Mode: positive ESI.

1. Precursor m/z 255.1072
91.039:100[C3H7O3+] 85.029:83[C4H5O2+] 61.029:66[C2H5O2+] 93.055:66[C3H9O3+] 163.060:42[C6H11O5+ loss of C3H8O3] 226.879:42 145.049:38[C6H9O4+] 75.045:36[C3H7O2+] 127.039:36[C6H7O3+] 57.034:36[C3H5O+] 97.029:35[C5H5O2+] 244.890:34 73.029:29[C3H5O2+] 249.895:26 76.929:21 158.027:19 141.000:16 74.932:15 95.050:13[C6H7O+] 218.858:10 218.846:10 92.965:6 214.089:6 154.938:5 83.975:5 117.991:5 60.043:5
Ion C9H19O8+, likely [M+H]+ of C9H18O8; structure open. Confidence 1.00. tR 10.7 min. Collision energy 35.
Candidates for C9H18O8 [M+H]+, with the chance of each: OCC(O)COC1OC(CO)C(O)C(O)C1O, p=45%; 2-(alpha-galactosyl)glycerol, OCC(CO)OC1OC(CO)C(O)C(O)C1O, p=29%; OCC(CO)OC1(O)COC(CO)C(O)C1O, p=5%; something else, p=21%

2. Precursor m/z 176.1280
176.128:100[precursor] 117.055:15[C5H9O3+ loss of C3H9N] 60.082:12[C3H10N+] 130.086:8[C6H12NO2+ loss of C2H6O] 116.107:6[C6H14NO+ loss of C2H4O2] 55.055:3[C4H7+] 57.034:2[C3H5O+] 99.044:2[C5H7O2+ loss of C3H11NO] 158.081:2 112.076:2[C6H10NO+ loss of C2H8O2] 87.045:1[C4H7O2+ loss of C4H11NO] 84.081:1[C5H10N+ loss of C3H8O3] 75.045:1[C3H7O2+] 58.066:1[C3H8N+] 89.024:1[C3H5O3+ loss of C5H13N] 116.071:1[C5H10NO2+ loss of C3H8O] 85.029:1[C4H5O2+ loss of C4H13NO] 71.013:1[C3H3O2+]
Ion formula C8H18NO3+; adduct and structure open. Confidence 1.00. tR 10.9 min. Collision energy 35.
Candidates for C8H18NO3 [M]+, with the chance of each: (4-carboxy-3-hydroxybutyl)-trimethylazanium, C[N+](C)(C)CCC(O)CC(=O)O, p=30%; something else, p=70%

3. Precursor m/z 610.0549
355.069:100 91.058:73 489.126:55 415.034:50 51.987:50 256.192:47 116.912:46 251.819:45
No confident match or formula. tR 11.1 min. Collision energy 35.

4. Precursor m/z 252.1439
252.144:100[precursor] 104.107:97[C5H14NO+] 132.102:17[C6H14NO2+] 86.097:3 60.082:3 73.029:3 103.040:1
Tentative composition C10H22NO6+. Confidence 0.80. tR 11.1 min. Collision energy 35.

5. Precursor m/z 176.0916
130.086:100[C6H12NO2+ loss of CH2O2] 176.092:88[precursor] 158.081:22[C7H12NO3+ loss of H2O] 84.081:14[C5H10N+ loss of C2H4O4] 117.055:11[C5H9O3+ loss of C2H5NO] 60.082:10[C3H10N+] 85.029:9[C4H5O2+ loss of C3H9NO2] 112.076:9[C6H10NO+ loss of CH2O2 + H2O] 87.045:7[C4H7O2+ loss of C3H7NO2] 116.107:5 131.034:4[C5H7O4+ loss of C2H7N] 170.940:4 170.976:3 152.965:2 74.932:2 99.044:2 58.066:1 57.034:1 59.074:1 76.929:1 158.960:1 170.932:1 152.929:1 55.055:1 171.976:1 100.025:1
Ion C7H14NO4+, likely [M+H]+ of C7H13NO4; structure open. Confidence 0.95. tR 11.2 min. Collision energy 35.
Candidates for C7H13NO4 [M+H]+, with the chance of each: 2-(dimethylamino)pentanedioic acid, CN(C)C(CCC(=O)O)C(=O)O, p=19%; 2-(ethylamino)pentanedioic acid, CCNC(CCC(=O)O)C(=O)O, p=3%; something else, p=78%

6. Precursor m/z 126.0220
126.022:100[precursor] 108.012:44[C2H6NO2S+ loss of H2O] 103.026:5 102.022:4 101.025:3 121.036:3 121.015:3 119.036:3 120.033:3 85.051:1 73.029:1 73.050:1 70.036:1 103.020:1
Taurine, NCCS(=O)(=O)O; C2H7NO3S, [M+H]+. No standard was run. Confidence 0.97. tR 11.3 min. Collision energy 35.
Candidates for C2H7NO3S [M+H]+, with the chance of each: Taurine, NCCS(=O)(=O)O, p=97%; something else, p=3%

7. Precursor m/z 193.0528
193.053:100[precursor] 131.034:63[C5H7O4+ loss of C2H6S] 75.027:55[C3H7S+] 73.029:37[C3H5O2+] 63.027:30[C2H7S+] 103.022:29[C4H7OS+ loss of C3H6O3] 113.024:27[C5H5O3+ loss of C2H8OS] 85.029:24[C4H5O2+] 121.032:14[C4H9O2S+ loss of C3H4O2] 188.037:6 56.050:4 165.139:4 149.045:3 91.039:2 57.034:2 61.011:2 55.019:2 101.024:1 124.112:1 79.981:1 127.149:1 176.107:1 95.016:1
Ion formula C7H13O4S+; adduct and structure open. Confidence 0.97. tR 11.4 min. Collision energy 35.

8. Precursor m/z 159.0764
159.076:100[precursor] 113.071:38[C5H9N2O+ loss of CH2O2] 83.061:7[C4H7N2+ loss of C2H4O3] 72.045:3[C3H6NO+ loss of C3H5NO2] 136.001:3 84.045:3[C4H6NO+ loss of C2H5NO2] 117.066:3[C4H9N2O2+ loss of C2H2O] 96.053:2 154.011:2 76.929:2 117.991:1 100.040:1[C4H6NO2+ loss of C2H5NO] 96.045:1[C5H6NO+ loss of CH5NO2] 60.045:1[C2H6NO+ loss of C4H5NO2] 142.004:1 89.072:1[C3H9N2O+ loss of C3H2O2] 117.960:1 99.056:1[C4H7N2O+ loss of C2H4O2] 56.050:1[C3H6N+] 106.048:1 95.061:1[C5H7N2+ loss of CH2O2 + H2O] 135.970:1
Putatively 5-hydroxyectoine (C6H10N2O3, [M+H]+): CC1=NC(C(=O)O)C(O)CN1. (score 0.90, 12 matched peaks). tR 11.5 min. Collision energy 35.

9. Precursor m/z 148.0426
120.012:100[C3H6NO2S+ loss of C2H4] 148.043:91[precursor] 74.007:87[C2H4NS+ loss of C3H6O2] 102.001:17[C3H4NOS+ loss of C2H6O] 88.022:6[C3H6NS+ loss of C2H4O2] 130.029:4 125.093:2 73.098:2 72.935:2
Ion formula C5H10NO2S+; adduct and structure open. Likely class: Carboxylic acids and derivatives. Confidence 0.99. tR 11.6 min. Collision energy 35.
Candidates for C5H9NO2S [M+H]+, with the chance of each: ethyl 2-(methylamino)-2-sulfanylideneacetate, CCOC(=O)C(=S)NC, p=10%; something else, p=90%

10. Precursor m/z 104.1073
104.107:100[precursor] 60.082:15[C3H10N+ loss of C2H4O] 86.061:2 58.066:2[C3H8N+ loss of C2H6O] 73.065:1
Ion formula C5H14NO+; adduct and structure open. Possibly formed in the source. Confidence 1.00. tR 11.6 min. Collision energy 35.

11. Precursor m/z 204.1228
204.123:100[precursor] 127.039:60[C6H7O3+ loss of C3H11NO] 60.082:32[C3H10N+] 145.050:23[C6H9O4+ loss of C3H9N] 140.070:7[C7H10NO2+ loss of C2H8O2] 145.061:6 180.909:4 186.076:4 176.026:4 99.045:3[C5H7O2+] 155.185:3 164.094:3 168.066:3 158.015:2 63.965:2
Ion formula C9H18NO4+; adduct and structure open. Confidence 1.00. tR 11.7 min. Collision energy 35.

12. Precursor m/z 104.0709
87.045:100[C4H7O2+ loss of NH3] 86.061:33[C4H8NO+ loss of H2O] 60.082:27[C3H10N+ loss of CO2] 69.034:20[C4H5O+ loss of H2O + NH3] 104.071:12[precursor] 58.066:5 68.050:2[C4H6N+ loss of 2 H2O] 57.034:1 64.931:1 76.954:1
C4H9NO2, seen as [M+H]+. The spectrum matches gamma-Aminobutyric acid, NCCCC(=O)O (MSI level 2). Regioisomers cannot be ruled out by MS2. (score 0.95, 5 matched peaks). tR 12.2 min. Collision energy 35.

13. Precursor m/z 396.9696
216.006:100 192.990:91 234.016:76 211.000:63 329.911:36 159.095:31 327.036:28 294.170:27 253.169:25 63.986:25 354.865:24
No confident match or formula. tR 12.5 min. Collision energy 35.

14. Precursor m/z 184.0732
184.073:100[precursor] 86.097:44[C5H12N+ loss of H3PO4] 125.000:30[C2H6O4P+ loss of C3H9N] 60.082:8[C3H10N+] 137.998:5 156.008:2 98.985:2[H4O4P+ loss of C5H11N] 179.024:2 71.074:2 161.014:1 119.988:1 155.007:1 136.996:1 104.107:1 161.041:1 118.035:1
Ion formula C5H15NO4P+; adduct and structure open. Confidence 1.00. tR 12.6 min. Collision energy 35.

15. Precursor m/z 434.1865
163.060:100[C6H11O5+] 93.055:100[C3H9O3+] 91.040:90[C3H7O3+] 85.029:82[C4H5O2+] 145.049:73[C6H9O4+] 127.039:51[C6H7O3+] 255.107:50[C9H19O8+] 61.029:44[C2H5O2+] 97.029:34[C5H5O2+] 75.045:26[C3H7O2+] 73.029:18[C3H5O2+] 57.034:15[C3H5O+] 301.998:14 373.767:8 62.887:8 59.074:8
Ion C15H32NO13+, likely [M+NH4]+ of C15H28O13; structure open. Confidence 0.99. tR 12.9 min. Collision energy 35.
Candidates for C15H28O13 [M+NH4]+, with the chance of each: OCC(O)COC1OC(COC2OC(CO)C(O)C(O)C2O)C(O)C(O)C1O, p=9%; OCC1OC(OCC(O)COC2OC(CO)C(O)C(O)C2O)C(O)C(O)C1O, p=5%; 2-(D-glucopyranosyloxy)-3-hydroxypropyl D-galactopyranoside, OCC(COC1OC(CO)C(O)C(O)C1O)OC1OC(CO)C(O)C(O)C1O, p=4%; something else, p=82%

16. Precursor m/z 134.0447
74.024:100[C2H4NO2+ loss of C2H4O2] 88.040:75[C3H6NO2+ loss of CH2O2] 116.035:16[C4H6NO3+ loss of H2O] 134.045:11[precursor] 60.082:4
Aspartic acid, NC(CC(=O)O)C(=O)O; C4H7NO4, [M+H]+. No standard was run. Likely class: Carboxylic acids and derivatives. Confidence 0.97. tR 12.9 min. Collision energy 35.
Candidates for C4H7NO4 [M+H]+, with the chance of each: Aspartic acid, NC(CC(=O)O)C(=O)O, p=97%; something else, p=3%

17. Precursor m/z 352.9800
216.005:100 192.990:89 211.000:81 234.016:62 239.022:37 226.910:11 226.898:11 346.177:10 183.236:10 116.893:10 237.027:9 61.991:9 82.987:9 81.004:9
No confident match or formula. tR 13.2 min. Collision energy 35.

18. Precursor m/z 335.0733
98.985:100[H4O4P+] 173.021:29[C3H10O6P+] 261.037:24[C6H14O9P+ loss of C3H6O2] 335.073:21[precursor] 109.029:16[C6H5O2+] 216.053:11 81.034:10[C5H5O+] 163.060:5[C6H11O5+] 116.995:4 127.039:4[C6H7O3+] 99.045:3 75.045:2 243.027:2 155.010:2 85.029:2 145.050:2 123.055:2 59.985:2 73.018:1 73.060:1 151.804:1 297.222:1 132.980:1 146.892:1 167.838:1 65.948:1
Ion C9H20O11P+, likely [M+H]+ of C9H19O11P; structure open. Confidence 0.99. tR 13.4 min. Collision energy 35.
Candidates for C9H19O11P [M+H]+, with the chance of each: Glycerylphosphoinositol, O=P(O)(OCC(O)CO)OC1C(O)C(O)C(O)C(O)C1O, p=39%; O=P(O)(OCC(O)CO)OC1OC(CO)C(O)C(O)C1O, p=4%; O=P(O)(OC(CO)CO)OC1C(O)C(O)C(O)C(O)C1O (in silico), p=3%; something else, p=54%

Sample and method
Instrument: Q Exactive
Method: HILIC positive mode DDA
Run type: pooled QC
This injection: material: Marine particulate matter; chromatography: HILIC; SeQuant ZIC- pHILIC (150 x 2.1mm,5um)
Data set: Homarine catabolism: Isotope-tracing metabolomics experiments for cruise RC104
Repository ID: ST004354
